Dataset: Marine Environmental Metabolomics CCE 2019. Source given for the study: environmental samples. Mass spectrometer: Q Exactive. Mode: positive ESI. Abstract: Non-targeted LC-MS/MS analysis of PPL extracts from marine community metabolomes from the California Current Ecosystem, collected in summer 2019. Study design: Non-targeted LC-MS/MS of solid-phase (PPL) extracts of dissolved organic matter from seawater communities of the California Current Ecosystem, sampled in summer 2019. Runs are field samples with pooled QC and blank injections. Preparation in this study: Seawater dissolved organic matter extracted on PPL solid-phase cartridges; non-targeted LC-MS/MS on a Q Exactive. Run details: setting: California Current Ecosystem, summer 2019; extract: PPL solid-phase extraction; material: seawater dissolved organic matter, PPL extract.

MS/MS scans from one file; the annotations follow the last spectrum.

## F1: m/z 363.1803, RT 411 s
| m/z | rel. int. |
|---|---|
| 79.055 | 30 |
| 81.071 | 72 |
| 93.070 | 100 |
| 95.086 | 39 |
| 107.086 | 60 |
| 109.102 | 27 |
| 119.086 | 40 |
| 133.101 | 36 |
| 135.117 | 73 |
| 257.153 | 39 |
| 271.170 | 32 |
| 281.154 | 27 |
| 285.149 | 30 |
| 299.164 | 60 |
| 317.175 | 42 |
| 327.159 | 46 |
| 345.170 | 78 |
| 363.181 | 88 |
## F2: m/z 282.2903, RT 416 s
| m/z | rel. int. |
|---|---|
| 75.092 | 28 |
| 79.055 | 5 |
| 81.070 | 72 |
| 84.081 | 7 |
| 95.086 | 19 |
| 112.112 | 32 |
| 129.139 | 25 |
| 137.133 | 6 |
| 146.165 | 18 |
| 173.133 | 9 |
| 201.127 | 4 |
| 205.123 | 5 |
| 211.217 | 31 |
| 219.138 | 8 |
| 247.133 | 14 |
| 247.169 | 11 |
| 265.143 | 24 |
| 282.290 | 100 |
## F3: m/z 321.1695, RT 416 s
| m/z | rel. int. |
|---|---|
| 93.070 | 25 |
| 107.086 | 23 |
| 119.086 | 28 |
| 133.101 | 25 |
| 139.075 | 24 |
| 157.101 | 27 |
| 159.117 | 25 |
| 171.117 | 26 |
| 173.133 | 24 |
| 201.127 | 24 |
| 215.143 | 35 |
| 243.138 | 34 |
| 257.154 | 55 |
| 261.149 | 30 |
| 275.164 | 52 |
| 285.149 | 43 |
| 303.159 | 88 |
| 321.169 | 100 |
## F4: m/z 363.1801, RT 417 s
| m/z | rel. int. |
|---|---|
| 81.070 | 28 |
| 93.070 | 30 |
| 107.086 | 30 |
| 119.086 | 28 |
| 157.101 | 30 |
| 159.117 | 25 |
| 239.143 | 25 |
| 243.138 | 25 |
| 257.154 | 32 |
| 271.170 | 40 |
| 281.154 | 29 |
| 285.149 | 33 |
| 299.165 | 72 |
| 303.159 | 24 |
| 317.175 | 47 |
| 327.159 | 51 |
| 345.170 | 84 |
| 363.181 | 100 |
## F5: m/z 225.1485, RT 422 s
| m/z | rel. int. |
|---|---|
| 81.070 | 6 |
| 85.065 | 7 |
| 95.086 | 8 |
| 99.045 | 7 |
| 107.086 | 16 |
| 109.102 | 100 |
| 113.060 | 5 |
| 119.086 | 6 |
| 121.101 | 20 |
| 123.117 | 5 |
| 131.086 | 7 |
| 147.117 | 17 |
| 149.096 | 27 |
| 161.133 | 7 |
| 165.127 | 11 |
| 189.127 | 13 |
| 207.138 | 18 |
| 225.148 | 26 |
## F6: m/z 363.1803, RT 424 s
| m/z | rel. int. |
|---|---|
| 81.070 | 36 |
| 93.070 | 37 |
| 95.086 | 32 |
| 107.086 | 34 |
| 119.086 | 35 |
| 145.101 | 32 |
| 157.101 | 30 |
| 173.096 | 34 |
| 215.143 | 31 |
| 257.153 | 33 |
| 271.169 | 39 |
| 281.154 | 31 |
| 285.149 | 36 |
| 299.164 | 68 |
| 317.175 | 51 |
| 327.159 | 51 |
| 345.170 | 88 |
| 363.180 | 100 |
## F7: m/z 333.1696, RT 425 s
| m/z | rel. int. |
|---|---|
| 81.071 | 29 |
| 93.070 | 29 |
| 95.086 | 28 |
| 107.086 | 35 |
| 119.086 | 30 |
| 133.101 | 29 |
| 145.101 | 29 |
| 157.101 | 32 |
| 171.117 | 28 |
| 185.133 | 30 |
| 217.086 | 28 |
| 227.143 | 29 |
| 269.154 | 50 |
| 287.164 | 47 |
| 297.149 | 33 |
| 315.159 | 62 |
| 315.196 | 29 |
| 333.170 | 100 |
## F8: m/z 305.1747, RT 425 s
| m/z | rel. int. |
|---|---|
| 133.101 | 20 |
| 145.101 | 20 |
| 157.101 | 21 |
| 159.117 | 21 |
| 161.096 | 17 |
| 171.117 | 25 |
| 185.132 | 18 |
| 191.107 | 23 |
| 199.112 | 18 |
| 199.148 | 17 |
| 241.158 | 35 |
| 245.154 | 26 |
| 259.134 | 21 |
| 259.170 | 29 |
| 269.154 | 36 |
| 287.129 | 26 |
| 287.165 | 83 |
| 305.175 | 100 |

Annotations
F1 (363.1803): Ion formula C20H27O6+; adduct and structure open.
Assigned peaks: 363.181 C20H27O6+ (precursor); 345.170 C20H25O5+; 327.159 C20H23O4+; 317.175 C19H25O4+; 285.149 C18H21O3+; 281.154 C19H21O2+; 271.170 C18H23O2+; 135.117 C10H15+; 119.086 C9H11+; 109.102 C8H13+; 107.086 C8H11+; 95.086 C7H11+; 93.070 C7H9+; 81.071 C6H9+; 79.055 C6H7+
F2 (282.2903): Ion C17H36N3+, likely [M+H]+ of C17H35N3; structure open.
Structure candidates for C17H35N3 [M+H]+, most likely first: 8% CC(C)=CCCC(C)=CCNCCCNCCCCN (in silico); 6% CC(C)=CCCC(C)=CCNCCCCNCCCN (in silico); 86% none of these
Assigned peaks: 282.290 C17H36N3+ (precursor); 211.217 C13H27N2+; 146.165 C7H20N3+; 137.133 C10H17+; 129.139 C7H17N2+; 112.112 C7H14N+; 95.086 C7H11+; 84.081 C5H10N+; 81.070 C6H9+; 79.055 C6H7+; 75.092 C3H11N2+
F3 (321.1695): Ion formula C18H25O5+; adduct and structure open.
Assigned peaks: 321.169 C18H25O5+ (precursor); 303.159 C18H23O4+; 285.149 C18H21O3+; 275.164 C17H23O3+; 261.149 C16H21O3+; 257.154 C17H21O2+; 243.138 C16H19O2+; 215.143 C15H19O+; 201.127 C14H17O+; 173.133 C13H17+; 171.117 C13H15+; 159.117 C12H15+; 157.101 C12H13+; 139.075 C8H11O2+; 119.086 C9H11+; 107.086 C8H11+; 93.070 C7H9+
F4 (363.1801): Ion formula C20H27O6+; adduct and structure open.
Assigned peaks: 363.181 C20H27O6+ (precursor); 345.170 C20H25O5+; 327.159 C20H23O4+; 317.175 C19H25O4+; 303.159 C18H23O4+; 299.165 C19H23O3+; 285.149 C18H21O3+; 281.154 C19H21O2+; 271.170 C18H23O2+; 257.154 C17H21O2+; 243.138 C16H19O2+; 239.143 C17H19O+; 159.117 C12H15+; 157.101 C12H13+; 119.086 C9H11+; 107.086 C8H11+; 93.070 C7H9+; 81.070 C6H9+
F5 (225.1485): Ion C13H21O3+, likely [M+H]+ of C13H20O3; structure open.
Assigned peaks: 225.148 C13H21O3+ (precursor); 207.138 C13H19O2+; 189.127 C13H17O+; 165.127 C11H17O+; 161.133 C12H17+; 149.096 C10H13O+; 147.117 C11H15+; 131.086 C10H11+; 123.117 C9H15+; 119.086 C9H11+; 113.060 C6H9O2+; 109.102 C8H13+; 107.086 C8H11+; 99.045 C5H7O2+; 95.086 C7H11+; 85.065 C5H9O+; 81.070 C6H9+
F6 (363.1803): Ion C20H27O6+, likely [M+H]+ of C20H26O6; structure open.
Assigned peaks: 363.180 C20H27O6+ (precursor); 345.170 C20H25O5+; 317.175 C19H25O4+; 299.164 C19H23O3+; 285.149 C18H21O3+; 281.154 C19H21O2+; 173.096 C12H13O+; 157.101 C12H13+; 119.086 C9H11+; 107.086 C8H11+; 95.086 C7H11+; 93.070 C7H9+; 81.070 C6H9+
F7 (333.1696): Ion formula C19H25O5+; adduct and structure open.
Assigned peaks: 333.170 C19H25O5+ (precursor); 315.159 C19H23O4+; 297.149 C19H21O3+; 287.164 C18H23O3+; 269.154 C18H21O2+; 227.143 C16H19O+; 217.086 C13H13O3+; 185.133 C14H17+; 171.117 C13H15+; 157.101 C12H13+; 119.086 C9H11+; 107.086 C8H11+; 95.086 C7H11+; 93.070 C7H9+; 81.071 C6H9+
F8 (305.1747): Ion formula C18H25O4+; adduct and structure open.
Assigned peaks: 305.175 C18H25O4+ (precursor); 287.165 C18H23O3+; 269.154 C18H21O2+; 259.170 C17H23O2+; 259.134 C16H19O3+; 245.154 C16H21O2+; 199.148 C15H19+; 199.112 C14H15O+; 191.107 C12H15O2+; 185.132 C14H17+; 171.117 C13H15+; 161.096 C11H13O+; 159.117 C12H15+; 157.101 C12H13+
